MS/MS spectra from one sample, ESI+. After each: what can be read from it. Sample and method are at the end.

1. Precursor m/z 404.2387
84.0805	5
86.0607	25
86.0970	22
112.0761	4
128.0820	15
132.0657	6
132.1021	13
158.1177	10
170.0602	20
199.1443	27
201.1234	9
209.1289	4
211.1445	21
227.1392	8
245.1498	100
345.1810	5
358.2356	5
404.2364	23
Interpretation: Likely formula C18H33N3O7 ([M+H]+, ion C18H34N3O7+). Eluted at 3.4 min.
Assigned peaks: m/z 404.2364 precursor; m/z 358.2356 C17H32N3O5+; m/z 245.1498 C11H21N2O4+; m/z 227.1392 C11H19N2O3+; m/z 211.1445 C11H19N2O2+; m/z 209.1289 C11H17N2O2+; m/z 201.1234 C9H17N2O3+; m/z 199.1443 C10H19N2O2+; m/z 170.0602 C11H8NO+; m/z 158.1177 C8H16NO2+; m/z 132.1021 C6H14NO2+; m/z 132.0657 C5H10NO3+; m/z 128.0820 C5H10N3O+; m/z 112.0761 C6H10NO+; m/z 86.0970 C5H12N+; m/z 86.0607 C4H8NO+; m/z 84.0805 C5H10N+

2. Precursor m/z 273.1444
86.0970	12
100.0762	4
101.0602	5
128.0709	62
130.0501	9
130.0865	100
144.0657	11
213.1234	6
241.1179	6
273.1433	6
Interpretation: Likely formula C12H20N2O5 ([M+H]+, ion C12H21N2O5+). Class: Carboxylic acids and derivatives. Eluted at 3.5 min.
Assigned peaks: m/z 273.1433 precursor; m/z 241.1179 C11H17N2O4+; m/z 213.1234 C10H17N2O3+; m/z 144.0657 C6H10NO3+; m/z 130.0865 C6H12NO2+; m/z 130.0501 C5H8NO3+; m/z 128.0709 C6H10NO2+; m/z 101.0602 C5H9O2+; m/z 100.0762 C5H10NO+; m/z 86.0970 C5H12N+

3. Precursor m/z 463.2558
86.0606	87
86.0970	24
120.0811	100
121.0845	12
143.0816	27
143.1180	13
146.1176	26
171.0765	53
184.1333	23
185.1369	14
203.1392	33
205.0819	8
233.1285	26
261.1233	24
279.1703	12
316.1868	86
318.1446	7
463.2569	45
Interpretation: Likely formula C23H34N4O6 ([M+H]+, ion C23H35N4O6+). Class: Carboxylic acids and derivatives. Eluted at 3.6 min.
Assigned peaks: m/z 463.2569 precursor; m/z 318.1446 C16H20N3O4+; m/z 316.1868 C14H26N3O5+; m/z 279.1703 C15H23N2O3+; m/z 261.1233 C14H17N2O3+; m/z 233.1285 C13H17N2O2+; m/z 205.0819 C7H13N2O5+; m/z 203.1392 C9H19N2O3+; m/z 184.1333 C10H18NO2+; m/z 171.0765 C7H11N2O3+; m/z 146.1176 C7H16NO2+; m/z 143.1180 C7H15N2O+; m/z 143.0816 C6H11N2O2+; m/z 120.0811 C8H10N+; m/z 86.0970 C5H12N+; m/z 86.0606 C4H8NO+

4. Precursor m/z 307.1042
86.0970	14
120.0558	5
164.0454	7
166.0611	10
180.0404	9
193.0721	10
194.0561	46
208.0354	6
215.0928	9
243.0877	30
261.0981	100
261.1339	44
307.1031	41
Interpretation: Likely formula C13H14N4O5 ([M+H]+, ion C13H15N4O5+). Class: Carboxylic acids and derivatives. Eluted at 3.6 min.
Assigned peaks: m/z 307.1031 precursor; m/z 261.0981 C12H13N4O3+; m/z 243.0877 C12H11N4O2+; m/z 215.0928 C11H11N4O+; m/z 208.0354 C8H6N3O4+; m/z 194.0561 C8H8N3O3+; m/z 193.0721 C8H9N4O2+; m/z 180.0404 C7H6N3O3+; m/z 166.0611 C7H8N3O2+; m/z 164.0454 C7H6N3O2+; m/z 120.0558 C6H6N3+

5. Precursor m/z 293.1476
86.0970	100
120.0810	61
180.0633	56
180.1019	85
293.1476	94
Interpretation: Likely formula C13H22N2O4 ([M+Na]+, ion C13H22N2NaO4+). Class: Carboxylic acids and derivatives. This ion alone may not settle the call. Eluted at 3.7 min.
Assigned peaks: m/z 293.1476 precursor; m/z 180.1019 C10H14NO2+; m/z 180.0633 C7H11NNaO3+; m/z 120.0810 C8H10N+; m/z 86.0970 C5H12N+

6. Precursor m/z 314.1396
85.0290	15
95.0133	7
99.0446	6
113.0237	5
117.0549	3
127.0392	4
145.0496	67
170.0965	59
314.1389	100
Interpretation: Formula only (level 4): C18H19NO4, [M+H]+. Eluted at 3.7 min.
Assigned peaks: m/z 314.1389 precursor; m/z 170.0965 C12H12N+; m/z 145.0496 C6H9O4+; m/z 127.0392 C6H7O3+; m/z 117.0549 C5H9O3+; m/z 113.0237 C5H5O3+; m/z 99.0446 C5H7O2+; m/z 95.0133 C5H3O2+; m/z 85.0290 C4H5O2+

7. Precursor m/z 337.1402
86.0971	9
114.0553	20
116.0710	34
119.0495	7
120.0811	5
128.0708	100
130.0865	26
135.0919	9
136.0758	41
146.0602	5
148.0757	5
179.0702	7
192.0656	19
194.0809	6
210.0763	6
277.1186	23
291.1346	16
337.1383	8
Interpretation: Likely formula C16H20N2O6 ([M+H]+, ion C16H21N2O6+). Class: Carboxylic acids and derivatives. Eluted at 3.7 min.
Assigned peaks: m/z 337.1383 precursor; m/z 291.1346 C15H19N2O4+; m/z 277.1186 C14H17N2O4+; m/z 210.0763 C10H12NO4+; m/z 194.0809 C10H12NO3+; m/z 192.0656 C10H10NO3+; m/z 179.0702 C10H11O3+; m/z 148.0757 C9H10NO+; m/z 146.0602 C9H8NO+; m/z 136.0758 C8H10NO+; m/z 135.0919 C8H11N2+; m/z 130.0865 C6H12NO2+; m/z 128.0708 C6H10NO2+; m/z 120.0811 C8H10N+; m/z 119.0495 C8H7O+; m/z 116.0710 C5H10NO2+; m/z 114.0553 C5H8NO2+; m/z 86.0971 C5H12N+

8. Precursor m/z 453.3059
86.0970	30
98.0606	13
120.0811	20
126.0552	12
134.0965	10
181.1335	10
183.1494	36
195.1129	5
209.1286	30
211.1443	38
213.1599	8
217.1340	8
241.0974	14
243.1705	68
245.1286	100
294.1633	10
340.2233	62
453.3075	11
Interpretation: Likely formula C23H40N4O5 ([M+H]+, ion C23H41N4O5+). Class: Polypeptides. Eluted at 3.7 min.
Chance of each structure for C23H40N4O5 [M+H]+: CCC(C)C(N)C(=O)N1CCCC1C(=O)N1CCCC1C(=O)NC(CC(C)C)C(=O)OC (in silico) (6%); COC(=O)C(CC(C)C)NC(=O)C1CCCN1C(=O)C1CCCN1C(=O)C(N)CC(C)C (in silico) (4%); other (90%)
Assigned peaks: m/z 453.3075 precursor; m/z 340.2233 C17H30N3O4+; m/z 245.1286 C14H17N2O2+; m/z 243.1705 C12H23N2O3+; m/z 241.0974 C14H13N2O2+; m/z 217.1340 C13H17N2O+; m/z 213.1599 C11H21N2O2+; m/z 211.1443 C11H19N2O2+; m/z 209.1286 C11H17N2O2+; m/z 195.1129 C10H15N2O2+; m/z 183.1494 C10H19N2O+; m/z 181.1335 C10H17N2O+; m/z 134.0965 C9H12N+; m/z 126.0552 C6H8NO2+; m/z 120.0811 C8H10N+; m/z 98.0606 C5H8NO+; m/z 86.0970 C5H12N+

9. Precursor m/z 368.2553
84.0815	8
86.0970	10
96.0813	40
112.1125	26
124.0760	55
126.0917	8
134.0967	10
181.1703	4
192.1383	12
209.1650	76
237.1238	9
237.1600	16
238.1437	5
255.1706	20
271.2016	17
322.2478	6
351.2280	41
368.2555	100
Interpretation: Ion formula probably C19H34N3O4+. Eluted at 3.7 min.
Assigned peaks: m/z 368.2555 precursor; m/z 351.2280 C19H31N2O4+; m/z 271.2016 C14H27N2O3+; m/z 255.1706 C13H23N2O3+; m/z 238.1437 C13H20NO3+; m/z 237.1600 C13H21N2O2+; m/z 237.1238 C12H17N2O3+; m/z 209.1650 C12H21N2O+; m/z 192.1383 C12H18NO+; m/z 181.1703 C11H21N2+; m/z 134.0967 C9H12N+; m/z 126.0917 C7H12NO+; m/z 124.0760 C7H10NO+; m/z 112.1125 C7H14N+; m/z 96.0813 C6H10N+; m/z 86.0970 C5H12N+; m/z 84.0815 C5H10N+

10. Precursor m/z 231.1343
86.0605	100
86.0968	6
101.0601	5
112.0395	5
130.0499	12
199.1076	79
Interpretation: Likely formula C10H18N2O4 ([M+H]+, ion C10H19N2O4+). Class: Carboxylic acids and derivatives. Eluted at 3.8 min.
Assigned peaks: m/z 199.1076 C9H15N2O3+; m/z 130.0499 C5H8NO3+; m/z 112.0395 C5H6NO2+; m/z 101.0601 C5H9O2+; m/z 86.0968 C5H12N+; m/z 86.0605 C4H8NO+

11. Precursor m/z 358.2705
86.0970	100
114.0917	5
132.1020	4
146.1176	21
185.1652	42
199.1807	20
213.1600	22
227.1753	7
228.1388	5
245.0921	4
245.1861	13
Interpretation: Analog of H-Leu-Ile-OH (CCC(C)C(NC(=O)C(N)CC(C)C)C(=O)O); mass difference +113.0841, +C6H11NO. So [M+H]+ of C18H35N3O4. The scaffold is a hypothesis. Eluted at 3.8 min.
Assigned peaks: m/z 245.1861 C12H25N2O3+; m/z 199.1807 C11H23N2O+; m/z 185.1652 C10H21N2O+; m/z 146.1176 C7H16NO2+; m/z 132.1020 C6H14NO2+; m/z 86.0970 C5H12N+

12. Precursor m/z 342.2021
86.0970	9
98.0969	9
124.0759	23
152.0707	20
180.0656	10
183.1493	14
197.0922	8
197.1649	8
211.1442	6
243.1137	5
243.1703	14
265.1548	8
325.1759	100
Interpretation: Ion formula C16H28N3O5+; adduct and structure open. Class: Carboxylic acids and derivatives. Eluted at 3.8 min.
Assigned peaks: m/z 325.1759 C16H25N2O5+; m/z 265.1548 C14H21N2O3+; m/z 243.1703 C12H23N2O3+; m/z 243.1137 C14H15N2O2+; m/z 211.1442 C11H19N2O2+; m/z 197.1649 C11H21N2O+; m/z 197.0922 C9H13N2O3+; m/z 183.1493 C10H19N2O+; m/z 180.0656 C9H10NO3+; m/z 152.0707 C8H10NO2+; m/z 124.0759 C7H10NO+; m/z 98.0969 C6H12N+; m/z 86.0970 C5H12N+

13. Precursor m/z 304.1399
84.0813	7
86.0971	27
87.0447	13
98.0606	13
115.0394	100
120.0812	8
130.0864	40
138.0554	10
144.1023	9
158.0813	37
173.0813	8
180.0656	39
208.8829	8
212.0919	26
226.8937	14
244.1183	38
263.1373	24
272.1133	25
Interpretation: Likely formula C13H21NO7 ([M+H]+, ion C13H22NO7+). Class: Carboxylic acids and derivatives. Eluted at 3.8 min.
Assigned peaks: m/z 272.1133 C12H18NO6+; m/z 244.1183 C11H18NO5+; m/z 212.0919 C10H14NO4+; m/z 173.0813 C8H13O4+; m/z 158.0813 C7H12NO3+; m/z 144.1023 C7H14NO2+; m/z 138.0554 C7H8NO2+; m/z 130.0864 C6H12NO2+; m/z 120.0812 C8H10N+; m/z 115.0394 C5H7O3+; m/z 98.0606 C5H8NO+; m/z 87.0447 C4H7O2+; m/z 86.0971 C5H12N+; m/z 84.0813 C5H10N+

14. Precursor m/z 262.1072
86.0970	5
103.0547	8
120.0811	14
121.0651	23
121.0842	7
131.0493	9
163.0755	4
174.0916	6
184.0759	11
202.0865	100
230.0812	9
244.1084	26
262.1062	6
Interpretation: Ion formula C14H16NO4+; adduct and structure open. Eluted at 3.8 min.
Assigned peaks: m/z 262.1062 precursor; m/z 230.0812 C13H12NO3+; m/z 202.0865 C12H12NO2+; m/z 184.0759 C12H10NO+; m/z 174.0916 C11H12NO+; m/z 163.0755 C10H11O2+; m/z 131.0493 C9H7O+; m/z 121.0651 C8H9O+; m/z 120.0811 C8H10N+; m/z 103.0547 C8H7+

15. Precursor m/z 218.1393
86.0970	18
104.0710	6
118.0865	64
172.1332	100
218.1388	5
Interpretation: Ion formula C10H20NO4+; adduct and structure open. Class: Carboxylic acids and derivatives. Eluted at 3.9 min.
Assigned peaks: m/z 218.1388 precursor; m/z 172.1332 C9H18NO2+; m/z 118.0865 C5H12NO2+; m/z 104.0710 C4H10NO2+; m/z 86.0970 C5H12N+

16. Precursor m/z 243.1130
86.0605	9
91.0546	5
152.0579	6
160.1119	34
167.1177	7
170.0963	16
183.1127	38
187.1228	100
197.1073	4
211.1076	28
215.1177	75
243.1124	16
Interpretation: Ion formula C14H15N2O2+; adduct and structure open. Eluted at 4.0 min.
Assigned peaks: m/z 243.1124 precursor; m/z 215.1177 C13H15N2O+; m/z 197.1073 C13H13N2+; m/z 187.1228 C12H15N2+; m/z 170.0963 C12H12N+; m/z 160.1119 C11H14N+; m/z 91.0546 C7H7+; m/z 86.0605 C4H8NO+

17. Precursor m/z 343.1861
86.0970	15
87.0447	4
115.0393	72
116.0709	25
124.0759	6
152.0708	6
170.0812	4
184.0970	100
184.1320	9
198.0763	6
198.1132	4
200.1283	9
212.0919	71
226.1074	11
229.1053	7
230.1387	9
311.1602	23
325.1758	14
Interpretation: Likely formula C16H26N2O6 ([M+H]+, ion C16H27N2O6+). Class: Carboxylic acids and derivatives. Eluted at 4.0 min.
Assigned peaks: m/z 325.1758 C16H25N2O5+; m/z 311.1602 C15H23N2O5+; m/z 230.1387 C11H20NO4+; m/z 226.1074 C11H16NO4+; m/z 212.0919 C10H14NO4+; m/z 200.1283 C10H18NO3+; m/z 198.1132 C10H16NO3+; m/z 198.0763 C9H12NO4+; m/z 184.0970 C9H14NO3+; m/z 170.0812 C8H12NO3+; m/z 152.0708 C8H10NO2+; m/z 124.0759 C7H10NO+; m/z 116.0709 C5H10NO2+; m/z 115.0393 C5H7O3+; m/z 87.0447 C4H7O2+; m/z 86.0970 C5H12N+

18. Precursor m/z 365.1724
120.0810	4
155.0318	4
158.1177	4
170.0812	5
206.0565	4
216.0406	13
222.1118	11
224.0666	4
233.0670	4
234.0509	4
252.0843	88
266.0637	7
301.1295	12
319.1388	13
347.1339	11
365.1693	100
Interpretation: Unassigned. Eluted at 4.0 min.

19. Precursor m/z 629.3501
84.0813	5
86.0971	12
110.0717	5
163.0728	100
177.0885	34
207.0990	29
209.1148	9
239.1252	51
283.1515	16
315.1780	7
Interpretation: Unassigned. Eluted at 4.0 min.

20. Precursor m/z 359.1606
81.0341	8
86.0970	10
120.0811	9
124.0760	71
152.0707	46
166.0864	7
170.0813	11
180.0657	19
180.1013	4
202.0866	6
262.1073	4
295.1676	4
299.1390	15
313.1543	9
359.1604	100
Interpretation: Ion formula C19H23N2O5+; adduct and structure open. Class: Carboxylic acids and derivatives. Eluted at 4.1 min.
Assigned peaks: m/z 359.1604 precursor; m/z 313.1543 C18H21N2O3+; m/z 299.1390 C17H19N2O3+; m/z 262.1073 C14H16NO4+; m/z 202.0866 C12H12NO2+; m/z 180.1013 C10H14NO2+; m/z 180.0657 C9H10NO3+; m/z 170.0813 C8H12NO3+; m/z 166.0864 C9H12NO2+; m/z 152.0707 C8H10NO2+; m/z 124.0760 C7H10NO+; m/z 120.0811 C8H10N+; m/z 86.0970 C5H12N+; m/z 81.0341 C5H5O+

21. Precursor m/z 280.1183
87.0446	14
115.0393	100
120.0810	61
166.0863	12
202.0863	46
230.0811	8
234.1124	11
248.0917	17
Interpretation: Likely formula C14H17NO5 ([M+H]+, ion C14H18NO5+). Class: Carboxylic acids and derivatives. Eluted at 4.2 min.
Chance of each structure for C14H17NO5 [M+H]+: 2-[(4-methoxy-4-oxobutanoyl)amino]-3-phenylpropanoic acid, COC(=O)CCC(=O)NC(Cc1ccccc1)C(=O)O (in silico) (19%); other (81%)
Assigned peaks: m/z 248.0917 C13H14NO4+; m/z 234.1124 C13H16NO3+; m/z 230.0811 C13H12NO3+; m/z 202.0863 C12H12NO2+; m/z 166.0863 C9H12NO2+; m/z 120.0810 C8H10N+; m/z 115.0393 C5H7O3+; m/z 87.0446 C4H7O2+

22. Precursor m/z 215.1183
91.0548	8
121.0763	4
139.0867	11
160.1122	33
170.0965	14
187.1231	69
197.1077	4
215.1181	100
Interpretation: Ion formula C13H15N2O+; adduct and structure open. Eluted at 4.2 min.
Assigned peaks: m/z 215.1181 precursor; m/z 197.1077 C13H13N2+; m/z 187.1231 C12H15N2+; m/z 170.0965 C12H12N+; m/z 160.1122 C11H14N+; m/z 139.0867 C7H11N2O+; m/z 121.0763 C7H9N2+; m/z 91.0548 C7H7+

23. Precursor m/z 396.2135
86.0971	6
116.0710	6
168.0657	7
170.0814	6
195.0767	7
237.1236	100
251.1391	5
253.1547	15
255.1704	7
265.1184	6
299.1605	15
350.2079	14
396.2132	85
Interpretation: Likely formula C19H29N3O6 ([M+H]+, ion C19H30N3O6+). Class: Carboxylic acids and derivatives. Eluted at 4.2 min.
Assigned peaks: m/z 396.2132 precursor; m/z 350.2079 C18H28N3O4+; m/z 299.1605 C14H23N2O5+; m/z 265.1184 C13H17N2O4+; m/z 255.1704 C13H23N2O3+; m/z 253.1547 C13H21N2O3+; m/z 251.1391 C13H19N2O3+; m/z 237.1236 C12H17N2O3+; m/z 195.0767 C9H11N2O3+; m/z 170.0814 C8H12NO3+; m/z 168.0657 C8H10NO3+; m/z 116.0710 C5H10NO2+; m/z 86.0971 C5H12N+

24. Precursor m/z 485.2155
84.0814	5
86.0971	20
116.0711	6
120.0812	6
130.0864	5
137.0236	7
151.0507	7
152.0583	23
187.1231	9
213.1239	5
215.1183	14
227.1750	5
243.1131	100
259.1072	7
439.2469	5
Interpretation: Ion formula C28H29N4O4+; adduct and structure open. Eluted at 4.2 min.
Assigned peaks: m/z 259.1072 C14H15N2O3+; m/z 243.1131 C14H15N2O2+; m/z 215.1183 C13H15N2O+; m/z 213.1239 C10H17N2O3+; m/z 187.1231 C12H15N2+; m/z 152.0583 C7H8N2O2+•; m/z 151.0507 C7H7N2O2+; m/z 137.0236 C7H5O3+; m/z 130.0864 C6H12NO2+; m/z 120.0812 C8H10N+; m/z 116.0711 C5H10NO2+; m/z 86.0971 C5H12N+; m/z 84.0814 C5H10N+

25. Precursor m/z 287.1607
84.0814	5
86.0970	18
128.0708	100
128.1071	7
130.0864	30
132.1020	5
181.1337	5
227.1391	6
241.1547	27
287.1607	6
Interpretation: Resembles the [M+H]+ spectrum of Pro-ile (CCC(C)C(NC(=O)C1CCCN1)C(=O)O, m/z 229.1547); the precursor differs by +C2H2O2. Formula C13H22N2O5, [M+H]+. The link is tentative. Eluted at 4.2 min.
Assigned peaks: m/z 287.1607 precursor; m/z 241.1547 C12H21N2O3+; m/z 132.1020 C6H14NO2+; m/z 130.0864 C6H12NO2+; m/z 128.0708 C6H10NO2+; m/z 86.0970 C5H12N+; m/z 84.0814 C5H10N+

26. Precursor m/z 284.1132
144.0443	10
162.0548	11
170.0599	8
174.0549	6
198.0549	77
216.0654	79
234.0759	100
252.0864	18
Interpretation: Likely formula C13H17NO6 ([M+H]+, ion C13H18NO6+). Eluted at 4.3 min.
Assigned peaks: m/z 252.0864 C12H14NO5+; m/z 234.0759 C12H12NO4+; m/z 216.0654 C12H10NO3+; m/z 198.0549 C12H8NO2+; m/z 174.0549 C10H8NO2+; m/z 170.0599 C11H8NO+; m/z 162.0548 C9H8NO2+; m/z 144.0443 C9H6NO+

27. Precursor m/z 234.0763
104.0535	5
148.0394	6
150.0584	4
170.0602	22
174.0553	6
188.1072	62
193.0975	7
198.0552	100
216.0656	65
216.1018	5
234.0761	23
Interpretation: Ion formula C12H12NO4+; adduct and structure open. Eluted at 4.3 min.
Assigned peaks: m/z 234.0761 precursor; m/z 216.0656 C12H10NO3+; m/z 198.0552 C12H8NO2+; m/z 174.0553 C10H8NO2+; m/z 170.0602 C11H8NO+; m/z 148.0394 C8H6NO2+

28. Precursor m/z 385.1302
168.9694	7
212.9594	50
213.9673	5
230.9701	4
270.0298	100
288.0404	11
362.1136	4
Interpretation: Not annotated. Eluted at 4.3 min.

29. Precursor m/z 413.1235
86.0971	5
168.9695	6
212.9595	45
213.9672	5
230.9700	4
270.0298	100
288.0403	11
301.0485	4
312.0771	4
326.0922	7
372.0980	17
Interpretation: No annotation. Eluted at 4.3 min.

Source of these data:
Species: Alteromonas
Instrument: Q Exactive
Run details: genotype: wild type; method: native ESI with post-column iron addition; extract: PPL SPE, acidified to pH 2; medium: iron-supplemented medium
Study: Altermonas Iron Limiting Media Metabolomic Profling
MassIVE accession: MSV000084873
